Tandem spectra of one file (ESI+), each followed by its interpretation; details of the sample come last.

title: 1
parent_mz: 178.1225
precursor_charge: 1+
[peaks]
178.1226  100 <precursor>
155.9753  6
128.9504  5
120.0523  2
119.0491  50 <C8H7O+>
91.0542  12 <C7H7+>
88.0215  5
59.0734  2
58.0656  18 <C3H8N+>
//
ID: Ion formula C11H16NO+; adduct and structure open. Eluted at 409 s.
Chance of each structure for C11H16NO [M]+: 0.34 (3-formylphenyl)methyl-trimethylazanium, C[N+](C)(C)Cc1cccc(C=O)c1; 0.27 (2-formylphenyl)methyl-trimethylazanium, C[N+](C)(C)Cc1ccccc1C=O; 0.16 trimethyl(phenacyl)azanium, C[N+](C)(C)CC(=O)c1ccccc1; 0.04 (4-formylphenyl)methyl-trimethylazanium, C[N+](C)(C)Cc1ccc(C=O)cc1; 0.19 something else

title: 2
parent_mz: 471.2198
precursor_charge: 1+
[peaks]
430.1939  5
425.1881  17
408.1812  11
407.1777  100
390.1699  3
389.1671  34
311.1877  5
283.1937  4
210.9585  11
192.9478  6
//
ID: No confident match or formula. Eluted at 397 s.

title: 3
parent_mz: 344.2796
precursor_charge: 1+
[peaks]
326.2686  18 <C19H36NO3+>
240.2324  5 <C15H30NO+>
233.2268  5 <C17H29+>
135.1170  9 <C10H15+>
123.1169  5 <C9H15+>
121.1010  9 <C9H13+>
109.1012  6 <C8H13+>
97.1014  10 <C7H13+>
95.0853  11 <C7H11+>
83.0857  10 <C6H11+>
81.0700  11 <C6H9+>
76.0395  100 <C2H6NO2+>
71.0858  4
69.0702  8 <C5H9+>
67.0547  5 <C5H7+>
55.0547  4 <C4H7+>
//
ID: Ion formula C19H38NO4+; adduct and structure open. Eluted at 401 s.

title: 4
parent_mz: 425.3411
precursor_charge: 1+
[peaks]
220.9349  32
203.1432  81 <C14H19O+>
189.1639  89 <C14H21+>
177.1638  44 <C13H21+>
177.1272  42 <C12H17O+>
175.1478  73 <C13H19+>
173.1328  53 <C13H17+>
161.1323  71 <C12H17+>
159.1170  38 <C12H15+>
149.1326  47 <C11H17+>
147.1169  67 <C11H15+>
133.1012  78 <C10H13+>
121.1012  52 <C9H13+>
119.0856  54 <C9H11+>
109.1012  67 <C8H13+>
107.0854  52 <C8H11+>
105.0700  48 <C8H9+>
97.0646  39 <C6H9O+>
95.0855  100 <C7H11+>
93.0699  32 <C7H9+>
90.9767  47
81.0701  48 <C6H9+>
//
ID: Ion formula C29H45O2+; adduct and structure open. Eluted at 417 s.

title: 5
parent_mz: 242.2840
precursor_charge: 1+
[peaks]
242.2843  100 <precursor>
220.0917  2
202.0381  1
178.9742  2
177.9791  6
160.9640  3
159.9691  12
152.1686  1
141.9589  3
131.9740  7
113.9635  3
85.1013  20 <C6H13+>
80.9476  2
77.9338  1
71.0858  26 <C5H11+>
57.0703  33 <C4H9+>
//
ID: Ion formula C16H36N+; adduct and structure open. Class: Organonitrogen compounds. Eluted at 409 s.

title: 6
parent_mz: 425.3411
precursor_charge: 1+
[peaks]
425.3410  22 <precursor>
407.3303  29 <C29H43O+>
385.1794  50
245.1898  22 <C17H25O+>
205.1589  100 <C14H21O+>
201.1635  35 <C15H21+>
187.1480  39 <C14H19+>
175.1481  42 <C13H19+>
163.1482  36 <C12H19+>
161.1327  65 <C12H17+>
159.1167  34 <C12H15+>
149.1327  44 <C11H17+>
147.1171  33 <C11H15+>
133.1013  32 <C10H13+>
121.1013  49 <C9H13+>
119.0854  34 <C9H11+>
109.1013  33 <C8H13+>
107.0855  44 <C8H11+>
105.0699  29 <C8H9+>
95.0856  53 <C7H11+>
90.9766  29
81.0699  25 <C6H9+>
//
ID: Ion formula C29H45O2+; adduct and structure open. Eluted at 406 s.

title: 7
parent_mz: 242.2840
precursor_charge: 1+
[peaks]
242.2841  100 <precursor>
177.9799  4
159.9692  5
141.9588  2
131.9740  2
86.0965  1
85.1012  19 <C6H13+>
81.0701  1
71.0858  26 <C5H11+>
58.0736  1
57.0703  31 <C4H9+>
//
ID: Ion formula C16H36N+; adduct and structure open. Eluted at 398 s.

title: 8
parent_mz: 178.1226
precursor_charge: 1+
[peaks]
178.1227  100 <precursor>
155.9745  6
119.0492  52 <C8H7O+>
91.0541  13 <C7H7+>
88.0215  4
58.0656  20 <C3H8N+>
//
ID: Ion formula C11H16NO+; adduct and structure open. Class: Benzene and substituted derivatives. Eluted at 398 s.
Chance of each structure for C11H16NO [M]+: 0.34 (3-formylphenyl)methyl-trimethylazanium, C[N+](C)(C)Cc1cccc(C=O)c1; 0.27 (2-formylphenyl)methyl-trimethylazanium, C[N+](C)(C)Cc1ccccc1C=O; 0.16 trimethyl(phenacyl)azanium, C[N+](C)(C)CC(=O)c1ccccc1; 0.04 (4-formylphenyl)methyl-trimethylazanium, C[N+](C)(C)Cc1ccc(C=O)cc1; 0.19 something else

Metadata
Sample origin: Mus musculus
MS platform: Q Exactive
Preparation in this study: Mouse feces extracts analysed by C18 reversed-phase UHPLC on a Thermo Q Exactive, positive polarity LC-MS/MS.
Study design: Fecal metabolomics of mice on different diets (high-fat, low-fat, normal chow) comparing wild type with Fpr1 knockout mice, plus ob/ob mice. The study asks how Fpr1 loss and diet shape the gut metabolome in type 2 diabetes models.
This injection: genotype: ob/ob leptin-deficient; medium: normal chow diet; material: feces
Title: SEED - Fpr1
Repository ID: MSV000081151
